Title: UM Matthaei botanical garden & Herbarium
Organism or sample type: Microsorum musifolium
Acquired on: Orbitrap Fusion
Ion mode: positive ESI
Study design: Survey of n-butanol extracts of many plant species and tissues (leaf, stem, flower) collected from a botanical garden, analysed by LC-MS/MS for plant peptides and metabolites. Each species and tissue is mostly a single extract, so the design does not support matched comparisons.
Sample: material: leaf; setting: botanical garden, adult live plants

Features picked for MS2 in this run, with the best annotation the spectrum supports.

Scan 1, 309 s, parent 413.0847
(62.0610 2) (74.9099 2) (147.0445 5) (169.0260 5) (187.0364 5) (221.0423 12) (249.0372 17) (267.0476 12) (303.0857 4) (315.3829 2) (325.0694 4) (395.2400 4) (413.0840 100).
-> Ion C19H18NaO9+, likely [M+Na]+ of C19H18O9; structure open. Confidence 0.97.
Peak formulas, by exact mass: 147.0445 C9H7O2+ | 169.0260 C9H6NaO2+ | 187.0364 C9H8NaO3+ | 221.0423 C9H10NaO5+ | 249.0372 C10H10NaO6+ | 267.0476 C10H12NaO7+ | 303.0857 C16H15O6+ | 325.0694 C16H14NaO6+ (C3H4O3 lost) | 413.0840 precursor

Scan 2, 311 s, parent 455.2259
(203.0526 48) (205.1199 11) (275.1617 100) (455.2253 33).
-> Ion C21H36NaO9+, likely [M+Na]+ of C21H36O9; structure open. Confidence 0.97.
Peak formulas, by exact mass: 203.0526 C6H12NaO6+ | 205.1199 C11H18NaO2+ | 275.1617 C15H24NaO3+ | 455.2253 precursor

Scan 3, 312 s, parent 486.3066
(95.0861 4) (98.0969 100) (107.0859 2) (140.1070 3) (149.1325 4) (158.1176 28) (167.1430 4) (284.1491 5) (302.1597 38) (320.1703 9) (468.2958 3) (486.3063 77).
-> The ion is C25H44NO8+. Confidence 0.93.
Peak formulas, by exact mass: 98.0969 C6H12N+ | 149.1325 C11H17+ | 158.1176 C8H16NO2+ | 284.1491 C14H22NO5+ | 302.1597 C14H24NO6+ | 320.1703 C14H26NO7+ | 486.3063 precursor

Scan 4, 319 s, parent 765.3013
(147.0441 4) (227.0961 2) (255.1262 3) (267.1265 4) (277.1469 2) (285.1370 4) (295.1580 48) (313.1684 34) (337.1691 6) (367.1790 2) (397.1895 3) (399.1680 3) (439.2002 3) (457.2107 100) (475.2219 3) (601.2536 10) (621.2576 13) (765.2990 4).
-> No confident match or formula.

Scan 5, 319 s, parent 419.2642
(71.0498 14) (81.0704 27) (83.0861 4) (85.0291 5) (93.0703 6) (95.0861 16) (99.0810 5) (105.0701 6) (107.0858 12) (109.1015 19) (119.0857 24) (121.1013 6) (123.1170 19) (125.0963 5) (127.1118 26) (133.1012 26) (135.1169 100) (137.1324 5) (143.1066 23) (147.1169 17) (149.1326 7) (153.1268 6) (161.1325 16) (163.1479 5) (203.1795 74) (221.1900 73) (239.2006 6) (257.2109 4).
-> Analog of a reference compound (CC(O)CCC1C(COC2OC(CO)C(O)C(O)C2O)CC(O)CC1(C)C); mass difference +26.0157, +C2H2. Formula C21H38O8, [M+H]+. The link is tentative.
Peak formulas, by exact mass: 81.0704 C6H9+ | 83.0861 C6H11+ | 85.0291 C4H5O2+ | 93.0703 C7H9+ | 95.0861 C7H11+ | 99.0810 C6H11O+ | 105.0701 C8H9+ | 107.0858 C8H11+ | 109.1015 C8H13+ | 119.0857 C9H11+ | 121.1013 C9H13+ | 123.1170 C9H15+ | 125.0963 C8H13O+ | 133.1012 C10H13+ | 135.1169 C10H15+ | 137.1324 C10H17+ | 147.1169 C11H15+ | 149.1326 C11H17+ | 161.1325 C12H17+ | 163.1479 C12H19+ | 203.1795 C15H23+ | 221.1900 C15H25O+ | 239.2006 C15H27O2+ | 257.2109 C15H29O3+

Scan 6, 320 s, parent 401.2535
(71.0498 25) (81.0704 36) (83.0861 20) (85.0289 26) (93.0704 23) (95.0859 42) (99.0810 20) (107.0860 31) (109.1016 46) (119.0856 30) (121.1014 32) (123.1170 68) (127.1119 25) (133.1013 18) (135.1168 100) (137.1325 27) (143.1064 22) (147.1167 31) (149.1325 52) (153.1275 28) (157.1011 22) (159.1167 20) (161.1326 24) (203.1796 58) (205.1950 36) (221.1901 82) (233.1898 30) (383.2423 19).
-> Ion C21H37O7+, likely [M+H]+ of C21H36O7; structure open. Confidence 0.85.
Peak formulas, by exact mass: 71.0498 C4H7O+ | 81.0704 C6H9+ | 83.0861 C6H11+ | 85.0289 C4H5O2+ | 93.0704 C7H9+ | 95.0859 C7H11+ | 99.0810 C6H11O+ | 107.0860 C8H11+ | 109.1016 C8H13+ | 119.0856 C9H11+ | 121.1014 C9H13+ | 123.1170 C9H15+ | 127.1119 C8H15O+ | 133.1013 C10H13+ | 135.1168 C10H15+ | 137.1325 C10H17+ | 143.1064 C8H15O2+ | 147.1167 C11H15+ | 149.1325 C11H17+ | 153.1275 C10H17O+ | 157.1011 C12H13+ | 159.1167 C12H15+ | 161.1326 C12H17+ | 203.1796 C15H23+ | 205.1950 C15H25+ | 221.1901 C15H25O+ | 233.1898 C16H25O+ | 383.2423 C21H35O6+ (H2O lost)

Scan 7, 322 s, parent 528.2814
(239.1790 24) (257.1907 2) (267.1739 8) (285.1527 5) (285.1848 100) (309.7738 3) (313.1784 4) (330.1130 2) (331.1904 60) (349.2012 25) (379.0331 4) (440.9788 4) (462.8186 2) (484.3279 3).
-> Ion C26H42NO10+, likely [M+NH4]+ of C26H38O10; structure open. Confidence 0.96.
Peak formulas, by exact mass: 239.1790 C18H23+ | 267.1739 C19H23O+ | 285.1848 C19H25O2+ | 331.1904 C20H27O4+ | 349.2012 C20H29O5+

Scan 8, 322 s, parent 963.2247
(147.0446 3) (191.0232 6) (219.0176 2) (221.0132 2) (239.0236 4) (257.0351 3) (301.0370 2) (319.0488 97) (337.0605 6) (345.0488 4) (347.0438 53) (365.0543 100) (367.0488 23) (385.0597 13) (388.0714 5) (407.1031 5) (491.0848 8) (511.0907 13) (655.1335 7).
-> No annotation.

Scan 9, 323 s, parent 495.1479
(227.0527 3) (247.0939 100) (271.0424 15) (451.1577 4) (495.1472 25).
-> Ion C21H28NaO12+, likely [M+Na]+ of C21H28O12; structure open. Confidence 0.99.
Peak formulas, by exact mass: 247.0939 C12H16NaO4+ | 271.0424 C9H12NaO8+ | 495.1472 precursor

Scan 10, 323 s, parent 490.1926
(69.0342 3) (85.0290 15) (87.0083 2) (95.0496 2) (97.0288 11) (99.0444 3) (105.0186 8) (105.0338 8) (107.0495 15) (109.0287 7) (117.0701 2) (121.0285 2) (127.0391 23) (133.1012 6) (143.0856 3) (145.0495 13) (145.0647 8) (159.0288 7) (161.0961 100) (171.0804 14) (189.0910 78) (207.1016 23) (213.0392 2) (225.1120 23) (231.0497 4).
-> Ion C21H32NO12+, likely [M+NH4]+ of C21H28O12; structure open. Confidence 0.96.
Peak formulas, by exact mass: 85.0290 C4H5O2+ | 97.0288 C5H5O2+ | 105.0186 C3H5O4+ | 105.0338 C7H5O+ | 107.0495 C7H7O+ | 109.0287 C6H5O2+ | 127.0391 C6H7O3+ | 133.1012 C10H13+ | 145.0495 C6H9O4+ | 145.0647 C10H9O+ | 159.0288 C6H7O5+ | 161.0961 C11H13O+ | 171.0804 C12H11O+ | 189.0910 C12H13O2+ | 207.1016 C12H15O3+ | 225.1120 C12H17O4+

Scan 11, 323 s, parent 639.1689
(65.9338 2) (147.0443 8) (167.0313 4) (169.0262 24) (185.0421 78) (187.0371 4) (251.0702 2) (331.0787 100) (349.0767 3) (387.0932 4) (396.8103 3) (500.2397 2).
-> The ion is C30H32NaO14+. Confidence 0.95.
Peak formulas, by exact mass: 147.0443 C9H7O2+ | 167.0313 C6H8NaO4+ | 169.0262 C9H6NaO2+ | 185.0421 C6H10NaO5+ | 331.0787 C15H16NaO7+

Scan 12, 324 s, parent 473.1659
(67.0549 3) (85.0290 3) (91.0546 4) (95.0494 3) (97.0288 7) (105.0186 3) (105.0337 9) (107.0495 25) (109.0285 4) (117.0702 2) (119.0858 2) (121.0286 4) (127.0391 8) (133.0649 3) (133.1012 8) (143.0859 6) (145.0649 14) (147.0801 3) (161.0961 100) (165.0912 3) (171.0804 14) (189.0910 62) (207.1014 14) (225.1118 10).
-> The ion is C21H29O12+. This ion alone may not settle the call. Confidence 0.94.
Peak formulas, by exact mass: 97.0288 C5H5O2+ | 105.0337 C7H5O+ | 107.0495 C7H7O+ | 127.0391 C6H7O3+ | 133.1012 C10H13+ | 143.0859 C11H11+ | 145.0649 C10H9O+ | 161.0961 C11H13O+ | 171.0804 C12H11O+ | 189.0910 C12H13O2+ | 207.1014 C12H15O3+ | 225.1118 C12H17O4+

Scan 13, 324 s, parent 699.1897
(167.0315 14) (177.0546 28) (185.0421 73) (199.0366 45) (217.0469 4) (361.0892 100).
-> The ion is C32H36NaO16+. Confidence 0.95.
Peak formulas, by exact mass: 167.0315 C6H8NaO4+ | 177.0546 C10H9O3+ | 185.0421 C6H10NaO5+ | 199.0366 C10H8NaO3+ | 217.0469 C10H10NaO4+ | 361.0892 C16H18NaO8+

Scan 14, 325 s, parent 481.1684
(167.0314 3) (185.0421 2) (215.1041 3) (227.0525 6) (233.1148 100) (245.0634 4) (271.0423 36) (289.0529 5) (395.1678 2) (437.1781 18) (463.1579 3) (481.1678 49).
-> Ion C21H30NaO11+, likely [M+Na]+ of C21H30O11; structure open. Confidence 0.98.
Peak formulas, by exact mass: 227.0525 C8H12NaO6+ | 233.1148 C12H18NaO3+ | 271.0423 C9H12NaO8+ | 289.0529 C9H14NaO9+ | 437.1781 C20H30NaO9+ (CO2 lost) | 481.1678 precursor

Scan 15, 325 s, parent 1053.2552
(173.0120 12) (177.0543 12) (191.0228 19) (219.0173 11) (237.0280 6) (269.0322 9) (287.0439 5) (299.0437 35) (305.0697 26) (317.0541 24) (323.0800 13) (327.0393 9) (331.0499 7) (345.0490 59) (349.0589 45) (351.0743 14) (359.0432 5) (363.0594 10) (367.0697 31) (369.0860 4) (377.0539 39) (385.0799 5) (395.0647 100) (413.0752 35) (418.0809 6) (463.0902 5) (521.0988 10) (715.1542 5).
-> No annotation.

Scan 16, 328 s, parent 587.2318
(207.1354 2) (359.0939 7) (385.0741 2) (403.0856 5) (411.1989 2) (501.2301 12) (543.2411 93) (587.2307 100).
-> Ion C25H40NaO14+, likely [M+Na]+ of C25H40O14; structure open. Confidence 0.99.
Peak formulas, by exact mass: 359.0939 C13H20NaO10+ | 403.0856 C14H20NaO12+ | 501.2301 C22H38NaO11+ (C3H2O3 lost) | 543.2411 C24H40NaO12+ (CO2 lost) | 587.2307 precursor

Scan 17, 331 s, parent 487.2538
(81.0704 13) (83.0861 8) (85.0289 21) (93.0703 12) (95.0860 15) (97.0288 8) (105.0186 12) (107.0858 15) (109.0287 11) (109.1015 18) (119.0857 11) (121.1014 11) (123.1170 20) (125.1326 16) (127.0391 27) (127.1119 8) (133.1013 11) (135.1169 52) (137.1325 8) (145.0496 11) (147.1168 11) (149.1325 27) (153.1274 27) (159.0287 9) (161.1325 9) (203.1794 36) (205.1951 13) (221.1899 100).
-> The ion is C24H39O10+. Confidence 0.94.
Peak formulas, by exact mass: 81.0704 C6H9+ | 83.0861 C6H11+ | 85.0289 C4H5O2+ | 93.0703 C7H9+ | 95.0860 C7H11+ | 97.0288 C5H5O2+ | 105.0186 C3H5O4+ | 107.0858 C8H11+ | 109.0287 C6H5O2+ | 109.1015 C8H13+ | 119.0857 C9H11+ | 121.1014 C9H13+ | 123.1170 C9H15+ | 125.1326 C9H17+ | 127.0391 C6H7O3+ | 127.1119 C8H15O+ | 133.1013 C10H13+ | 135.1169 C10H15+ | 137.1325 C10H17+ | 145.0496 C6H9O4+ | 147.1168 C11H15+ | 149.1325 C11H17+ | 153.1274 C10H17O+ | 159.0287 C6H7O5+ | 161.1325 C12H17+ | 203.1794 C15H23+ | 205.1951 C15H25+ | 221.1899 C15H25O+

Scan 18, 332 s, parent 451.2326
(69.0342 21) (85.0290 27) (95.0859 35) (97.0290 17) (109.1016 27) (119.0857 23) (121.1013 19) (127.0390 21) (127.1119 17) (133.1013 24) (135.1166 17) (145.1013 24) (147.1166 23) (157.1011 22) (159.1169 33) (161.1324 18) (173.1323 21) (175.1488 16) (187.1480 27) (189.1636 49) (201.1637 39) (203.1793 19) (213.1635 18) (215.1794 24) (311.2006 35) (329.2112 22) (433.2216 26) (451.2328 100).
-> Ion formula probably C24H35O8+. Confidence 0.82.
Peak formulas, by exact mass: 69.0342 C4H5O+ | 85.0290 C4H5O2+ | 95.0859 C7H11+ | 97.0290 C5H5O2+ | 109.1016 C8H13+ | 119.0857 C9H11+ | 121.1013 C9H13+ | 127.0390 C6H7O3+ | 127.1119 C8H15O+ | 133.1013 C10H13+ | 135.1166 C10H15+ | 145.1013 C11H13+ | 147.1166 C11H15+ | 157.1011 C12H13+ | 159.1169 C12H15+ | 161.1324 C12H17+ | 173.1323 C13H17+ | 175.1488 C13H19+ | 187.1480 C14H19+ | 189.1636 C14H21+ | 201.1637 C15H21+ | 203.1793 C15H23+ | 213.1635 C16H21+ | 215.1794 C16H23+ | 311.2006 C21H27O2+ | 329.2112 C21H29O3+ | 433.2216 C24H33O7+ (H2O lost) | 451.2328 precursor

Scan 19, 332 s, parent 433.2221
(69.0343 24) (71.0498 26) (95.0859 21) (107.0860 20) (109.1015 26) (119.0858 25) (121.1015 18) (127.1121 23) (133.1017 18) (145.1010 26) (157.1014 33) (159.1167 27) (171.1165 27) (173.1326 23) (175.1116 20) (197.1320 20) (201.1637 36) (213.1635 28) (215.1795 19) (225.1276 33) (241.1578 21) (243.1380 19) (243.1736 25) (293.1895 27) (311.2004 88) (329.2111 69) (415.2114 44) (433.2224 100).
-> The ion is C24H33O7+. Confidence 0.98.
Peak formulas, by exact mass: 69.0343 C4H5O+ | 71.0498 C4H7O+ | 95.0859 C7H11+ | 107.0860 C8H11+ | 109.1015 C8H13+ | 119.0858 C9H11+ | 121.1015 C9H13+ | 127.1121 C8H15O+ | 133.1017 C10H13+ | 145.1010 C11H13+ | 157.1014 C12H13+ | 159.1167 C12H15+ | 171.1165 C13H15+ | 173.1326 C13H17+ | 175.1116 C12H15O+ | 197.1320 C15H17+ | 201.1637 C15H21+ | 213.1635 C16H21+ | 215.1795 C16H23+ | 225.1276 C16H17O+ | 243.1380 C16H19O2+ | 243.1736 C17H23O+ | 293.1895 C21H25O+ | 311.2004 C21H27O2+ | 329.2111 C21H29O3+ | 415.2114 C24H31O6+ (H2O lost) | 433.2224 precursor

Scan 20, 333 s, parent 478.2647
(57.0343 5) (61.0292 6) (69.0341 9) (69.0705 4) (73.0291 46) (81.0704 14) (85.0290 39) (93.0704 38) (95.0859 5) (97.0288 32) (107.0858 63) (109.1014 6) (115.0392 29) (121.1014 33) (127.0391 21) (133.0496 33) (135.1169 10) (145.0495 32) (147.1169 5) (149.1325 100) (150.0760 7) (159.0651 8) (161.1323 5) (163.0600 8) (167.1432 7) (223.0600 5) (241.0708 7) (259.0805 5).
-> Level 3: related to the [M+NH4]+ ion of [(1S,5R)-6,6-Dimethylbicyclo[3.1.1]hept-2-en-2-yl]methyl 6-O-alpha-L-arabinopyranosyl-beta-D-glucopyranoside, CC1(C)C2CC=C(COC3OC(COC4OCC(O)C(O)C4O)C(O)C(O)C3O)C1C2, with +CH2 (+14.0157 Da). Ion C22H40NO10+, neutral C22H36O10. Most simply one more CH2 (methylated form or homolog), position undetermined. Treat the relationship as a lead only.
Peak formulas, by exact mass: 57.0343 C3H5O+ | 61.0292 C2H5O2+ | 69.0341 C4H5O+ | 69.0705 C5H9+ | 73.0291 C3H5O2+ | 85.0290 C4H5O2+ | 93.0704 C7H9+ | 97.0288 C5H5O2+ | 107.0858 C8H11+ | 115.0392 C5H7O3+ | 121.1014 C9H13+ | 127.0391 C6H7O3+ | 133.0496 C5H9O4+ | 135.1169 C10H15+ | 145.0495 C6H9O4+ | 147.1169 C11H15+ | 149.1325 C11H17+ | 150.0760 C5H12NO4+ | 159.0651 C7H11O4+ | 161.1323 C12H17+ | 163.0600 C6H11O5+ | 167.1432 C11H19O+ | 223.0600 C11H11O5+ | 241.0708 C11H13O6+ | 259.0805 C11H15O7+

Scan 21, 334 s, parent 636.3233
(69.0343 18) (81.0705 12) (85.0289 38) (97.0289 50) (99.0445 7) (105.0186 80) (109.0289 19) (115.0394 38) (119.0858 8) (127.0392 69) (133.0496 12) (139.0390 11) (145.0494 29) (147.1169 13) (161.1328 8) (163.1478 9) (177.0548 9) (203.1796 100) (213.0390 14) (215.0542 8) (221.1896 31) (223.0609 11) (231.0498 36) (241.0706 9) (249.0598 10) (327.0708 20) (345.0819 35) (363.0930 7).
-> Ion C29H50NO14+, likely [M+NH4]+ of C29H46O14; structure open. Confidence 0.97.
Peak formulas, by exact mass: 69.0343 C4H5O+ | 81.0705 C6H9+ | 85.0289 C4H5O2+ | 97.0289 C5H5O2+ | 99.0445 C5H7O2+ | 105.0186 C3H5O4+ | 109.0289 C6H5O2+ | 115.0394 C5H7O3+ | 119.0858 C9H11+ | 127.0392 C6H7O3+ | 133.0496 C5H9O4+ | 139.0390 C7H7O3+ | 145.0494 C6H9O4+ | 147.1169 C11H15+ | 161.1328 C12H17+ | 163.1478 C12H19+ | 177.0548 C10H9O3+ | 203.1796 C15H23+ | 213.0390 C9H9O6+ | 215.0542 C9H11O6+ | 221.1896 C15H25O+ | 223.0609 C11H11O5+ | 231.0498 C9H11O7+ | 241.0706 C11H13O6+ | 249.0598 C9H13O8+ | 327.0708 C14H15O9+ | 345.0819 C14H17O10+ | 363.0930 C14H19O11+

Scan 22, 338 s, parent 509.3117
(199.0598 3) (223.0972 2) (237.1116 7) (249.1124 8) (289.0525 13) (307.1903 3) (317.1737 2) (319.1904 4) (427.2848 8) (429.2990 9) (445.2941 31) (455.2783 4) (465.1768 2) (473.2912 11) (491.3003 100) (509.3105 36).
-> Ion formula probably C28H45O8+. Confidence 0.72.
Peak formulas, by exact mass: 237.1116 C13H17O4+ | 249.1124 C14H17O4+ | 427.2848 C27H39O4+ (CH6O4 lost) | 429.2990 C27H41O4+ (CH4O4 lost) | 445.2941 C27H41O5+ (CH2O2 + H2O lost) | 473.2912 C28H41O6+ (2 H2O lost) | 491.3003 C28H43O7+ (H2O lost) | 509.3105 precursor
